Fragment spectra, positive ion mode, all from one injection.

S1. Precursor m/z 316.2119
{"x": [62.060,81.070,87.044,89.060,102.091,115.039,123.117,128.107,131.070,149.060,150.063,159.065,175.096,176.090,194.057,197.081,209.081,216.123,263.091,263.149,281.102,316.212], "y": [52,40,999,64,893,40,195,37,70,104,78,36,282,47,46,48,45,169,52,107,56,921], "ann": ["C2H8NO+","C6H9+","C4H7O2+","C4H9O2+","C5H12NO+","","C9H15+ (C7H15NO5 lost)","","C6H11O3+ (C10H19NO2 lost)","C9H9O2+ (C7H21NO3 lost)","","","C8H15O4+ (C8H15NO lost)","","","","","C10H18NO4+ (C6H12O lost)","","","","precursor"]}
Annotation?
Ion C16H30NO5+, likely [M+H]+ of C16H29NO5; structure open. Estimated probability 0.93. Retention time: 1.6 min.
Candidates for C16H29NO5 [M+H]+, with the chance of each: COC(=O)CCC(=O)OCCN1C(C)(C)CC(O)CC1(C)C: 0.49; C=C(CC(=O)OC)OOCCN1C(C)(C)CC(O)CC1(C)C: 0.06; COC(=O)CCC(=O)OCCN1C(C)(C)CCC(O)C1(C)C: 0.03; something else: 0.42

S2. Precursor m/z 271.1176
{"x": [69.070,81.070,83.086,85.065,89.060,95.049,95.086,97.065,99.044,100.076,109.065,109.101,119.086,123.044,141.055,147.080,165.091,175.075,181.050,189.091,193.086,207.102,217.087,231.044,235.096,249.056,253.107,271.118], "y": [78,140,67,93,73,69,145,91,184,72,67,86,90,69,124,85,138,67,77,120,442,135,78,102,284,118,214,999], "ann": ["C5H9+","C6H9+ (C7H10O6 lost)","C6H11+ (C7H8O6 lost)","C5H9O+ (C8H10O5 lost)","C4H9O2+ (C9H10O4 lost)","C6H7O+ (C7H12O5 lost)","C7H11+ (C6H8O6 lost)","C6H9O+ (C7H10O5 lost)","C5H7O2+ (C8H12O4 lost)","","C7H9O+ (C6H10O5 lost)","C8H13+ (C5H6O6 lost)","C9H11+ (C4H8O6 lost)","C7H7O2+ (C6H12O4 lost)","C7H9O3+ (C6H10O3 lost)","C10H11O+ (C3H8O5 lost)","C10H13O2+ (C3H6O4 lost)","C11H11O2+ (C2H8O4 lost)","C9H9O4+ (C4H10O2 lost)","C12H13O2+ (CH6O4 lost)","C11H13O3+ (C2H6O3 lost)","C12H15O3+ (CH2O2 + H2O lost)","C13H13O3+ (3 H2O lost)","","C13H15O4+ (2 H2O lost)","","C13H17O5+ (H2O lost)","precursor"]}
What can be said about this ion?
Ion C13H19O6+, likely [M+H]+ of C13H18O6; structure open. Estimated probability 0.90. Retention time: 1.5 min.

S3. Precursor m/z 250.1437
{"x": [59.049,81.070,91.054,99.044,105.034,123.080,144.081,146.096,151.075,160.111,169.086,176.071,186.128,187.096,187.112,188.107,190.086,191.070,204.138,205.085,209.079,232.076,232.097,232.133,233.045,233.079,233.117,250.144], "y": [80,31,43,44,56,48,77,149,38,32,38,38,118,58,34,37,186,56,202,32,79,193,43,258,28,39,31,999], "ann": ["C3H7O+ (C11H13NO2 lost)","C6H9+ (C8H11NO3 lost)","C7H7+ (C7H13NO3 lost)","C5H7O2+ (C9H13NO lost)","C7H5O+ (C7H15NO2 lost)","C8H11O+ (C6H9NO2 lost)","C10H10N+ (C4H10O3 lost)","C10H12N+ (C4H8O3 lost)","C9H11O2+ (C5H9NO lost)","C11H14N+ (C3H6O3 lost)","C9H13O3+ (C5H7N lost)","C10H10NO2+ (C4H10O lost)","C13H16N+ (CH2O2 + H2O lost)","","C13H15O+ (CH5NO2 lost)","C12H14NO+ (C2H6O2 lost)","C11H12NO2+ (C3H8O lost)","C11H11O3+ (C3H9N lost)","C13H18NO+ (CH2O2 lost)","","","","","C14H18NO2+ (H2O lost)","","","C14H17O3+ (NH3 lost)","precursor"]}
What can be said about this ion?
The ion is C14H20NO3+. Estimated probability 0.99. Retention time: 1.6 min.

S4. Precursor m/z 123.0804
{"x": [67.054,79.054,80.049,81.070,93.070,95.049,95.085,96.044,96.052,105.070,123.080], "y": [174,90,85,246,48,999,245,122,50,34,664], "ann": ["C5H7+ (C3H4O lost)","C6H7+ (C2H4O lost)","","C6H9+ (C2H2O lost)","C7H9+ (CH2O lost)","C6H7O+ (C2H4 lost)","C7H11+ (CO lost)","","","","precursor"]}
What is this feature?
The ion is C8H11O+. Estimated probability 1.00. Retention time: 1.4 min.

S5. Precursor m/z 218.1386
{"x": [99.044,100.112,123.080,127.075,137.096,141.091,144.081,145.084,155.107,165.091,183.102,184.105,200.128,201.112], "y": [183,34,53,51,51,35,74,38,99,214,999,66,55,37], "ann": ["C5H7O2+ (C5H13NO2 lost)","","C8H11O+ (C2H9NO3 lost)","C7H11O2+ (C3H9NO2 lost)","C9H13O+ (CH7NO3 lost)","","","","C9H15O2+ (CH5NO2 lost)","C10H13O2+ (2 H2O + NH3 lost)","C10H15O3+ (H2O + NH3 lost)","","C10H18NO3+ (H2O lost)",""]}
Which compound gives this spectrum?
The ion is C10H20NO4+. Estimated probability 1.00. Retention time: 1.5 min.

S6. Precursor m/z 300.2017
{"x": [89.060,133.086,177.112,195.123,239.149,283.175,284.178], "y": [999,606,192,38,37,641,49], "ann": ["C4H9O2+ (piece *CCOCCO)","C6H13O3+ (piece *CCOCCOCCO)","","","","C12H27O7+ (NH3 lost)",""]}
Which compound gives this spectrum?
Best structure, with high confidence: Hexaethylene glycol, OCCOCCOCCOCCOCCOCCO (C12H26O7, [M+NH4]+). Class: Organooxygen compounds. Estimated probability 0.95. Retention time: 1.5 min.
Candidates for C12H26O7 [M+NH4]+, with the chance of each: Hexaethylene glycol, OCCOCCOCCOCCOCCOCCO: 0.95; something else: 0.05

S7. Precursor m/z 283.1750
{"x": [89.060,133.086,177.112,283.176], "y": [999,488,114,117], "ann": ["C4H9O2+ (piece *CCOCCO)","C6H13O3+ (piece *CCOCCOCCO)","C8H17O4+ (piece *CCOCCOCCOCCO)","precursor"]}
What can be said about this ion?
[M+H]+, C12H26O7, OCCOCCOCCOCCOCCOCCO, Hexaethylene glycol [level 2]. Belongs to Organooxygen compounds. May be an in-source fragment of S6. Retention time: 1.6 min.

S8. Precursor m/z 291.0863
{"x": [123.044,139.039,140.042,147.044,151.039,161.060,165.055,207.065,291.086], "y": [490,999,34,154,32,35,201,99,106], "ann": ["C7H7O2+ (C8H8O4 lost)","C7H7O3+ (C8H8O3 lost)","","C9H7O2+ (C6H8O4 lost)","C8H7O3+ (C7H8O3 lost)","C10H9O2+ (C5H6O4 lost)","C9H9O3+ (C6H6O3 lost)","C11H11O4+ (C4H4O2 lost)","precursor"]}
Best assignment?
Putatively epicatechin (C15H14O6, [M+H]+): Oc1cc(O)c2c(c1)OC(c1ccc(O)c(O)c1)C(O)C2 The spectrum does not separate it from 3`,4,4`,5,7-Pentahydroxyflavan (Oc1cc(O)c2c(c1)OC(c1ccc(O)c(O)c1)CC2O). Compound class: Flavonoids. Retention time: 1.5 min.

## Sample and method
Source given for the study: built environment
MS platform: Q Exactive
Preparation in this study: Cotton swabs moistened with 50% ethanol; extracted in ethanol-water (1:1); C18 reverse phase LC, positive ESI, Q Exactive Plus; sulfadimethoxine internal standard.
Surface location: Male Statue
Extract: 50% ethanol
Setting: teaching building
Method: C18 positive ESI Q Exactive Plus
Material: wood surface swab
Data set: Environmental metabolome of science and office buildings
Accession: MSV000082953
